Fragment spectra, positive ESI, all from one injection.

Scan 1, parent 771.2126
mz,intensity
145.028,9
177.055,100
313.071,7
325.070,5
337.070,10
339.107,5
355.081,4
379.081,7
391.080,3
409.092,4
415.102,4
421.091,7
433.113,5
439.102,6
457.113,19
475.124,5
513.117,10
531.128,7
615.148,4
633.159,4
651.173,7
Ion formula C37H39O18+; adduct and structure open. Likely class: Flavonoids. (p = 1.00). Eluted at 4.8 min.
Peak assignments: 651.173 = C33H31O14+ loss of C4H8O4; 633.159 = C33H29O13+ loss of C4H10O5; 531.128 = C29H23O10+; 513.117 = C29H21O9+; 475.124 = C23H23O11+; 457.113 = C23H21O10+; 439.102 = C23H19O9+; 433.113 = C21H21O10+; 421.091 = C23H17O8+; 415.102 = C21H19O9+; 379.081 = C21H15O7+; 355.081 = C19H15O7+; 339.107 = C16H19O8+; 337.070 = C19H13O6+; 325.070 = C18H13O6+; 313.071 = C17H13O6+; 177.055 = C10H9O3+; 145.028 = C9H5O2+

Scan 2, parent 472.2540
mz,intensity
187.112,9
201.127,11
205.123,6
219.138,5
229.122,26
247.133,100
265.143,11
C23H38NO9+; most likely C23H34O9 as [M+NH4]+. No structure assigned. (p = 0.97). Eluted at 4.6 min.
Peak assignments: 265.143 = C15H21O4+; 247.133 = C15H19O3+; 229.122 = C15H17O2+; 219.138 = C14H19O2+; 205.123 = C13H17O2+; 201.127 = C14H17O+; 187.112 = C13H15O+

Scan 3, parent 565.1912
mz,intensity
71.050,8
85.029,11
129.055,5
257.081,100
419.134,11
Ion formula C27H33O13+; adduct and structure open. Likely class: Flavonoids. (p = 1.00). Eluted at 5.0 min.
Peak assignments: 419.134 = C21H23O9+ loss of C6H10O4; 257.081 = C15H13O4+; 129.055 = C6H9O3+; 85.029 = C4H5O2+; 71.050 = C4H7O+

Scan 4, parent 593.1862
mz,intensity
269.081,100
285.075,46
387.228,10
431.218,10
Ion formula C28H33O14+; adduct and structure open. (p = 0.99). Eluted at 4.8 min.
Peak assignments: 285.075 = C16H13O5+; 269.081 = C16H13O4+
Possible structures for C28H32O14 [M+H]+ (probability): 0.28 COc1ccc(-c2coc3cc(OC4OC(CO)C(O)C(OC5OC(CO)C(O)C(O)C5O)C4O)ccc3c2=O)cc1; 0.07 COc1ccc(-c2coc3cc(OC4OC(COC5OC(CO)C(O)C(O)C5O)C(O)C(O)C4O)ccc3c2=O)cc1; 0.65 other

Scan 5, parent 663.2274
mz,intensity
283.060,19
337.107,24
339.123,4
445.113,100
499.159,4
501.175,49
C32H39O15+; most likely C32H38O15 as [M+H]+. No structure assigned. Likely class: Isoflavonoids. (p = 0.98). Eluted at 5.0 min.
Peak assignments: 501.175 = C26H29O10+ loss of C6H10O5; 499.159 = C26H27O10+ loss of C6H12O5; 445.113 = C22H21O10+; 339.123 = C20H19O5+; 337.107 = C20H17O5+; 283.060 = C16H11O5+

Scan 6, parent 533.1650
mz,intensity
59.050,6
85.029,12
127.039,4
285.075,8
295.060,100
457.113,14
C26H29O12+; most likely C26H28O12 as [M+H]+. No structure assigned. (p = 0.85). Eluted at 4.6 min.
Peak assignments: 457.113 = C23H21O10+ loss of C3H8O2; 295.060 = C17H11O5+; 285.075 = C16H13O5+; 127.039 = C6H7O3+; 85.029 = C4H5O2+; 59.050 = C3H7O+

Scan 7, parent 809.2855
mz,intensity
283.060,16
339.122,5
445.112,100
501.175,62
C38H49O19+; most likely C38H48O19 as [M+H]+. No structure assigned. (p = 0.94). Eluted at 4.8 min.
Peak assignments: 501.175 = C26H29O10+; 445.112 = C22H21O10+; 339.122 = C20H19O5+; 283.060 = C16H11O5+

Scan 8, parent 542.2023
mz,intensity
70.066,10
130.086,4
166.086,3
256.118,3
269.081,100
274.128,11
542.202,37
Ion formula C28H32NO10+; adduct and structure open. Likely class: Isoflavonoids. (p = 0.99). Eluted at 4.7 min.
Peak assignments: 542.202 = precursor; 274.128 = C12H20NO6+; 269.081 = C16H13O4+; 70.066 = C4H8N+

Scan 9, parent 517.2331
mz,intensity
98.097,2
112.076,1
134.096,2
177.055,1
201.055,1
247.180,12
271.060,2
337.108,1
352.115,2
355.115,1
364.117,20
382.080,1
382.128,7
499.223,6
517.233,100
Ion formula probably C30H33N2O6+. (p = 0.51). Eluted at 4.6 min.
Peak assignments: 517.233 = precursor; 499.223 = C30H31N2O5+ loss of H2O; 382.128 = C21H20NO6+ loss of C9H13N; 364.117 = C21H18NO5+ loss of C9H15NO; 337.108 = C20H17O5+ loss of C10H16N2O; 271.060 = C15H11O5+; 247.180 = C15H23N2O+; 201.055 = C12H9O3+; 134.096 = C9H12N+; 112.076 = C6H10NO+; 98.097 = C6H12N+

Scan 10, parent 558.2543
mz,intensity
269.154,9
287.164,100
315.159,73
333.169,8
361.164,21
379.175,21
C26H40NO12+; most likely C26H36O12 as [M+NH4]+. No structure assigned. (p = 0.99). Eluted at 5.0 min.
Peak assignments: 379.175 = C20H27O7+ loss of C6H13NO5; 361.164 = C20H25O6+ loss of C6H15NO6; 333.169 = C19H25O5+; 315.159 = C19H23O4+; 287.164 = C18H23O3+; 269.154 = C18H21O2+

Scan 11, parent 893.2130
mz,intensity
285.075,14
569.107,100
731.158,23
C43H41O21+; most likely C43H40O21 as [M+H]+. No structure assigned. Likely class: Flavonoids. (p = 0.90). Eluted at 4.7 min.
Peak assignments: 731.158 = C37H31O16+ loss of C6H10O5; 569.107 = C31H21O11+; 285.075 = C16H13O5+
Possible structures for C43H40O21 [M+H]+ (probability): 0.12 COc1cc(-c2cc(=O)c3c(O)cc(OC4OC(CO)C(O)C(O)C4O)cc3o2)ccc1Oc1cc(-c2cc(=O)c3c(O)cc(OC4OC(CO)C(O)C(O)C4O)cc3o2)ccc1O (in silico); 0.88 other

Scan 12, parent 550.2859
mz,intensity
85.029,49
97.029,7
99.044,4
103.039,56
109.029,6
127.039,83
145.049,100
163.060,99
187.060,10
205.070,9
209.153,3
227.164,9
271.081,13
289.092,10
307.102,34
C25H44NO12+; most likely C25H40O12 as [M+NH4]+. No structure assigned. (p = 1.00). Eluted at 4.9 min.
Peak assignments: 307.102 = C12H19O9+; 289.092 = C12H17O8+; 271.081 = C12H15O7+; 227.164 = C13H23O3+; 205.070 = C8H13O6+; 187.060 = C8H11O5+; 163.060 = C6H11O5+; 145.049 = C6H9O4+; 127.039 = C6H7O3+; 109.029 = C6H5O2+; 103.039 = C4H7O3+; 97.029 = C5H5O2+; 85.029 = C4H5O2+

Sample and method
Source: Baptisia tinctoria
Mass spectrometer: Orbitrap Fusion
Setting: botanical garden, adult live plants
Material: flower
Data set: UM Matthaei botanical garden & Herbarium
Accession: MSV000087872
